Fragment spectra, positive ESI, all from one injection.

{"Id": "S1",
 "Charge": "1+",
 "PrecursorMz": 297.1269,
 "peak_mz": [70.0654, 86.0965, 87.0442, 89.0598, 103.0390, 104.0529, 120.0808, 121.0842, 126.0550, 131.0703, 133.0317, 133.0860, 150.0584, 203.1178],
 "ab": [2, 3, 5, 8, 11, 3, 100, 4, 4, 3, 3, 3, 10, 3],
 "label": ["C4H8N+", "C5H12N+", "", "", "", "C4H10NS+ (C10H11NO3 lost)", "C8H10N+ (C6H11NO3S lost)", "", "", "", "C5H9O2S+ (C9H12N2O lost)", "", "C5H12NO2S+ (C9H9NO lost)", "C12H15N2O+ (C2H6O2S lost)"]}
Assignment: Tentative: H-Phe-Met-OH (C14H20N2O3S, [M+H]+), CSCCC(NC(=O)C(N)Cc1ccccc1)C(=O)O, or a close isomer. Belongs to Organic acids and derivatives > Carboxylic acids and derivatives. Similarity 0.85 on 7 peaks. Observed at 1.7 min.

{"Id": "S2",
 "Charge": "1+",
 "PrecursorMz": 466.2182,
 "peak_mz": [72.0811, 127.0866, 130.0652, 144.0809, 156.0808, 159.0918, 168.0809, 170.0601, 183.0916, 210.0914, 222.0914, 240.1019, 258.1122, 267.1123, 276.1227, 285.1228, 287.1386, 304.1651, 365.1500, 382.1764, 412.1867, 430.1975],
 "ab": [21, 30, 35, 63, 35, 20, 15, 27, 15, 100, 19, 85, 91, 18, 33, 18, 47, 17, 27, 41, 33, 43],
 "label": ["C4H10N+", "C6H11N2O+", "C9H8N+", "C10H10N+", "C11H10N+", "C10H11N2+", "C12H10N+", "C11H8NO+", "C12H11N2+", "C14H12NO+", "C15H12NO+", "C15H14NO2+", "C15H16NO3+", "", "C15H18NO4+ (C7H14N2O4 lost)", "C16H17N2O3+ (C6H15NO5 lost)", "C16H19N2O3+ (C6H13NO5 lost)", "C16H22N3O3+ (C6H10O5 lost)", "C21H21N2O4+ (CH11NO4 lost)", "C21H24N3O4+ (CH8O4 lost)", "C22H26N3O5+ (3 H2O lost)", "C22H28N3O6+ (2 H2O lost)"]}
Assignment: Ion C22H32N3O8+, likely [M+H]+ of C22H31N3O8; structure open. Class: Carboxylic acids and derivatives. Estimated probability 0.96. Observed at 1.8 min.

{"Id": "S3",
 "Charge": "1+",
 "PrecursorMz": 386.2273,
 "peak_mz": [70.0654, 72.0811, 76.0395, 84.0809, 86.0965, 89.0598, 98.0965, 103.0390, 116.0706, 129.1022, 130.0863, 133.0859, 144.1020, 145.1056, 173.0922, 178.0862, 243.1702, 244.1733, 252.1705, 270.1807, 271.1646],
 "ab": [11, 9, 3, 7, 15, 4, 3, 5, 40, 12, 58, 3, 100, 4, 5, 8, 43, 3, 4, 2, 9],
 "label": ["C4H8N+", "C4H10N+", "", "C5H10N+", "C5H12N+", "", "", "C4H7O3+", "C5H10NO2+", "C6H13N2O+", "C6H12NO2+", "", "C7H14NO2+", "", "C7H13N2O3+", "C10H12NO2+", "C12H23N2O3+ (C6H9NO3 lost)", "", "C13H22N3O2+ (C5H10O4 lost)", "", "C13H23N2O4+ (C5H9NO2 lost)"]}
Assignment: Ion C18H32N3O6+, likely [M+H]+ of C18H31N3O6; structure open. Class: Carboxylic acids and derivatives. Estimated probability 0.99. Observed at 1.9 min.

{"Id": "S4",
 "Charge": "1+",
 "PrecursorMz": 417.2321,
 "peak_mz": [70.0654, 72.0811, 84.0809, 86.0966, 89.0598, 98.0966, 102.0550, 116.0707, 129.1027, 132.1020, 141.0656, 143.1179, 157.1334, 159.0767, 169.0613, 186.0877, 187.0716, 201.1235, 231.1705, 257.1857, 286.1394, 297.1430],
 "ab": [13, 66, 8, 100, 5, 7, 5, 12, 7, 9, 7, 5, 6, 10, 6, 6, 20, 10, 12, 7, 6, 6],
 "label": ["C4H8N+", "C4H10N+", "C5H10N+", "C5H12N+", "C4H9O2+", "C6H12N+", "C4H8NO2+", "C5H10NO2+", "C6H13N2O+", "C6H14NO2+", "C6H9N2O2+", "C7H15N2O+", "C8H17N2O+", "C6H11N2O3+", "C7H9N2O3+", "C7H12N3O3+", "C7H11N2O4+", "C9H17N2O3+", "C11H23N2O3+ (C7H10N2O4 lost)", "C13H25N2O3+ (C5H8N2O4 lost)", "C12H20N3O5+ (C6H13NO2 lost)", "C14H21N2O5+ (C4H12N2O2 lost)"]}
Assignment: Ion C18H33N4O7+, likely [M+H]+ of C18H32N4O7; structure open. Estimated probability 0.96. Observed at 1.9 min.

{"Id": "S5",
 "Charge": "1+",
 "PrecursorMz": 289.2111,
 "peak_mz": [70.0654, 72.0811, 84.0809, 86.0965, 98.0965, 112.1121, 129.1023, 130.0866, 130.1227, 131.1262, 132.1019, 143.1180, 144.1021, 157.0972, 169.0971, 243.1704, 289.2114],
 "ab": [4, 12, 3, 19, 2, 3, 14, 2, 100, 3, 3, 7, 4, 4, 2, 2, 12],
 "label": ["C4H8N+", "C4H10N+", "C5H10N+", "C5H12N+", "", "", "C6H13N2O+ (C8H16O3 lost)", "", "C7H16NO+ (C7H13NO3 lost)", "", "C6H14NO2+ (C8H15NO2 lost)", "", "", "", "", "", "precursor"]}
Assignment: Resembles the [M+H]+ spectrum of ValylIsoleucine (CCC(C)C(NC(=O)C(N)C(C)C)C(=O)O, m/z 231.1703); the precursor differs by +C3H6O. Formula C14H28N2O4, [M+H]+. The link is tentative. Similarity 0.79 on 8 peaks. Observed at 1.7 min.

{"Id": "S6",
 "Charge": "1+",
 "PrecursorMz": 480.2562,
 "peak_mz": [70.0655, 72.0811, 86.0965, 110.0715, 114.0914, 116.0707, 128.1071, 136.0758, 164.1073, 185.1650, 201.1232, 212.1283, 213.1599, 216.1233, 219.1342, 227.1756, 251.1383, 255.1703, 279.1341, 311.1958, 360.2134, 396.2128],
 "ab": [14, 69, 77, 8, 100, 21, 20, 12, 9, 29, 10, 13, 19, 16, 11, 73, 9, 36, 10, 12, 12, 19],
 "label": ["C4H8N+", "C4H10N+", "C5H12N+", "C5H8N3+", "C6H12NO+", "C5H10NO2+", "C7H14NO+", "C8H10NO+", "C10H14NO+", "C10H21N2O+", "C9H17N2O3+", "C11H18NO3+", "C11H21N2O2+", "C10H18NO4+", "C9H19N2O4+", "C12H23N2O2+", "C13H19N2O3+", "C13H23N2O3+", "", "C16H27N2O4+ (C4H11NO6 lost)", "C16H30N3O6+ (C4H8O4 lost)", "C19H30N3O6+ (CH8O4 lost)"]}
Assignment: Ion C20H38N3O10+, likely [M+H]+ of C20H37N3O10; structure open. Estimated probability 0.92. Observed at 2.0 min.

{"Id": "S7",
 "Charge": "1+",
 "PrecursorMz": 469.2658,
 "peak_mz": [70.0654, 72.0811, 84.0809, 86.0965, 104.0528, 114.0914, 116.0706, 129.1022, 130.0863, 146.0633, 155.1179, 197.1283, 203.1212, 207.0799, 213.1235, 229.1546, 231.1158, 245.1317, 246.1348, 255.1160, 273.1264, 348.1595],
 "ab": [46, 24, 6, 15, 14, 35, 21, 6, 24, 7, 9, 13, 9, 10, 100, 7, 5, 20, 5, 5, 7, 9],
 "label": ["C4H8N+", "C4H10N+", "C5H10N+", "C5H12N+", "", "C6H12NO+", "C5H10NO2+", "C6H13N2O+", "C6H12NO2+", "", "C8H15N2O+", "C10H17N2O2+", "", "C15H11O+", "C10H17N2O3+", "C11H21N2O3+", "C18H15+", "C19H17+", "", "C20H15+", "", ""]}
Assignment: Ion C22H37N4O7+, likely [M+H]+ of C22H36N4O7; structure open. Estimated probability 0.90. Observed at 1.9 min.

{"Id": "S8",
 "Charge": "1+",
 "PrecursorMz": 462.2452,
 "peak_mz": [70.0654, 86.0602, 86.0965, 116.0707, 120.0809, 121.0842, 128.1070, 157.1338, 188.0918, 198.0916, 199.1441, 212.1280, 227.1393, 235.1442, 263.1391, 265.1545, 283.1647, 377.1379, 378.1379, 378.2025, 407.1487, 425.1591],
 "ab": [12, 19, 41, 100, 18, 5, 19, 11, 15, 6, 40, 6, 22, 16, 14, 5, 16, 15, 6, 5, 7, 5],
 "label": ["C4H8N+", "C4H8NO+", "C5H12N+", "C5H10NO2+", "C8H10N+", "", "C7H14NO+", "C8H17N2O+", "C8H14NO4+", "C13H12NO+", "C10H19N2O2+", "C11H18NO3+", "C11H19N2O3+", "C13H19N2O2+", "", "C14H21N2O3+ (C6H15NO6 lost)", "C14H23N2O4+ (C6H13NO5 lost)", "", "", "C19H28N3O5+ (CH8O4 lost)", "", ""]}
Assignment: Ion C20H36N3O9+, likely [M+H]+ of C20H35N3O9; structure open. Class: Carboxylic acids and derivatives. Estimated probability 0.95. Observed at 2.1 min.

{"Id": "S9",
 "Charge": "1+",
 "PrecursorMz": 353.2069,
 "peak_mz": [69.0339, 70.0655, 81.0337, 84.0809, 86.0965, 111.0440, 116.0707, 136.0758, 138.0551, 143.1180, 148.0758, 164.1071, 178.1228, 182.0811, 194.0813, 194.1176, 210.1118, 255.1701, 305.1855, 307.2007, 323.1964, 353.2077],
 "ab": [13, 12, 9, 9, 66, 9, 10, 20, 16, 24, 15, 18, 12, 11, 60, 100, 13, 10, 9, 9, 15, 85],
 "label": ["C4H5O+", "C4H8N+", "C5H5O+", "C5H10N+", "C5H12N+", "C6H7O2+", "C5H10NO2+", "C8H10NO+", "C7H8NO2+", "C7H15N2O+", "C9H10NO+", "C10H14NO+ (C8H15NO4 lost)", "C11H16NO+ (C7H13NO4 lost)", "C9H12NO3+ (C9H17NO2 lost)", "C10H12NO3+ (C8H17NO2 lost)", "C11H16NO2+ (C7H13NO3 lost)", "C11H16NO3+ (C7H13NO2 lost)", "C13H23N2O3+ (C5H6O2 lost)", "C17H25N2O3+ (CH4O2 lost)", "C17H27N2O3+ (CH2O2 lost)", "C17H27N2O4+ (CH2O lost)", "precursor"]}
Assignment: Ion formula C18H29N2O5+; adduct and structure open. Class: Carboxylic acids and derivatives. Estimated probability 0.98. Observed at 2.0 min.

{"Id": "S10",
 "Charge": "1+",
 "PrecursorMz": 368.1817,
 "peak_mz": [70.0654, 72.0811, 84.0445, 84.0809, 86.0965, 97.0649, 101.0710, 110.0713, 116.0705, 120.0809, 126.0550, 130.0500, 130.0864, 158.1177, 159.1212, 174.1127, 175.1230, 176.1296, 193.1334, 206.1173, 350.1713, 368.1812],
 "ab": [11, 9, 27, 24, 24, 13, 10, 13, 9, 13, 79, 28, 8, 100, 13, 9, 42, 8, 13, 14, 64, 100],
 "label": ["C4H8N+", "C4H10N+", "C4H6NO+", "C5H10N+", "C5H12N+", "C6H9O+", "C4H9N2O+", "C5H8N3+", "C5H10NO2+", "C8H10N+", "C6H8NO2+", "C5H8NO3+", "C6H12NO2+", "C8H16NO2+", "", "C8H16NO3+ (C9H10N2O3 lost)", "C11H15N2+ (C6H11NO6 lost)", "", "C11H17N2O+ (C6H9NO5 lost)", "C12H16NO2+ (C5H10N2O4 lost)", "C17H24N3O5+ (H2O lost)", "precursor"]}
Assignment: Best ion formula, uncertain: C17H26N3O6+. Estimated probability 0.84. Observed at 1.7 min.

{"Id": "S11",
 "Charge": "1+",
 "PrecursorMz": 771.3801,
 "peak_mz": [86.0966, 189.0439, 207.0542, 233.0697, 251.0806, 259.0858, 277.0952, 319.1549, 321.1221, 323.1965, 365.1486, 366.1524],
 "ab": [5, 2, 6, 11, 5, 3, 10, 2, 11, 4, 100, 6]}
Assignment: Not annotated. Observed at 2.2 min.

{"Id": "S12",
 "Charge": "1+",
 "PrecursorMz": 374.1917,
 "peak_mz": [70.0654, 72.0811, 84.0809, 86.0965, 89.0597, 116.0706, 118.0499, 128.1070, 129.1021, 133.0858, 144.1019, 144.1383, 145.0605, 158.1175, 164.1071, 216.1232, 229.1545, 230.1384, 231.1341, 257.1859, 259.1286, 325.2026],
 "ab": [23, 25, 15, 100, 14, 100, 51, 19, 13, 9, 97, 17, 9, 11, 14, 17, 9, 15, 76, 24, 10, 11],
 "label": ["C4H8N+", "C4H10N+", "C5H10N+", "C5H12N+", "C4H9O2+", "C5H10NO2+", "C4H8NO3+", "C7H14NO+", "C6H13N2O+", "", "C7H14NO2+", "C8H18NO+", "C5H9N2O3+", "C8H16NO2+", "C10H14NO+", "C10H18NO4+ (C6H10N2O3 lost)", "C11H21N2O3+ (C5H7NO4 lost)", "C11H20NO4+ (C5H8N2O3 lost)", "C10H19N2O4+ (C6H9NO3 lost)", "C13H25N2O3+ (C3H3NO4 lost)", "C11H19N2O5+ (C5H9NO2 lost)", ""]}
Assignment: Ion C16H28N3O7+, likely [M+H]+ of C16H27N3O7; structure open. Class: Carboxylic acids and derivatives. Estimated probability 0.98. Observed at 1.7 min.

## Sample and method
Source: Homo sapiens
MS platform: Q Exactive
Study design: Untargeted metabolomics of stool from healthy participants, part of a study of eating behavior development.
Method: C18 RP-UHPLC, Q Exactive, positive mode
Extract: ethanol-water (9:1)
Material: stool
Clinical group: healthy
Study: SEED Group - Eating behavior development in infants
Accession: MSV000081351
